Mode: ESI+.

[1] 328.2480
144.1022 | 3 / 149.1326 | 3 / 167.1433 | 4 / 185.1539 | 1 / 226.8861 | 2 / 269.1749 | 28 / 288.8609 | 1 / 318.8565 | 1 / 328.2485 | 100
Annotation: Ion formula C18H34NO4+; adduct and structure open. Elutes at 202 s.
Peaks:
144.1022: C7H14NO2+ (C11H20O2 lost)
149.1326: C11H17+ (C7H17NO4 lost)
167.1433: C11H19O+ (C7H15NO3 lost)
269.1749: C15H25O4+ (C3H9N lost)
328.2485: C18H34NO4+ (precursor)

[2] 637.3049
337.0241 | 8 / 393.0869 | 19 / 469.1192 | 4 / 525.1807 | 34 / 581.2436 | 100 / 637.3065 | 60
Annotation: Level 4: C29H48O15 | [M+H]+. Elutes at 506 s.
Peaks:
337.0241: C7H13O15+
393.0869: C11H21O15+
525.1807: C21H33O15+ (C8H16 lost)
581.2436: C25H41O15+ (C4H8 lost)
637.3065: C29H49O15+ (precursor)

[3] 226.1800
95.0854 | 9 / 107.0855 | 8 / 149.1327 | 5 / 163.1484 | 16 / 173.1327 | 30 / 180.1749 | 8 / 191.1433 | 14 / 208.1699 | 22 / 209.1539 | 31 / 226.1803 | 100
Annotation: Ion formula C13H24NO2+; adduct and structure open. Elutes at 587 s.
Peaks:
95.0854: C7H11+ (C6H13NO2 lost)
107.0855: C8H11+ (C5H13NO2 lost)
149.1327: C11H17+ (C2H7NO2 lost)
163.1484: C12H19+ (CH5NO2 lost)
173.1327: C13H17+ (2 H2O + NH3 lost)
180.1749: C12H22N+ (CH2O2 lost)
191.1433: C13H19O+ (H2O + NH3 lost)
208.1699: C13H22NO+ (H2O lost)
209.1539: C13H21O2+ (NH3 lost)
226.1803: C13H24NO2+ (precursor)

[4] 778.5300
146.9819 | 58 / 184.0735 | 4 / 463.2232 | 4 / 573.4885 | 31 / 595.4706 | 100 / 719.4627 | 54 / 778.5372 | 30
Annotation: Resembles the [M+Na]+ spectrum of PC 34:1 (m/z 782.5670); the precursor differs by -H4. 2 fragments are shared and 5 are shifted. Likely C42H78NO8P, observed as [M+Na]+. Reads as four fewer hydrogens (two more double bonds or rings). The link is tentative. Elutes at 1058 s.
Peaks:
146.9819: C2H5NaO4P+
778.5372: C42H78NNaO8P+ (precursor)

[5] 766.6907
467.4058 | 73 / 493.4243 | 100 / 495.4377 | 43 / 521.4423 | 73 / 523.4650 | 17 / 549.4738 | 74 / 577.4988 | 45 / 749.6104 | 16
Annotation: Ion formula C47H92NO6+; adduct and structure open. Class: Glycerolipids. Elutes at 1591 s.
Peaks:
493.4243: C31H57O4+
521.4423: C32H59NO4+•
549.4738: C34H63NO4+•

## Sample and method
Organism: Homo sapiens
Mass spectrometer: LTQ Velos ETD
Method: LC-MS/MS lipidomics positive mode
Material: blood plasma
Clinical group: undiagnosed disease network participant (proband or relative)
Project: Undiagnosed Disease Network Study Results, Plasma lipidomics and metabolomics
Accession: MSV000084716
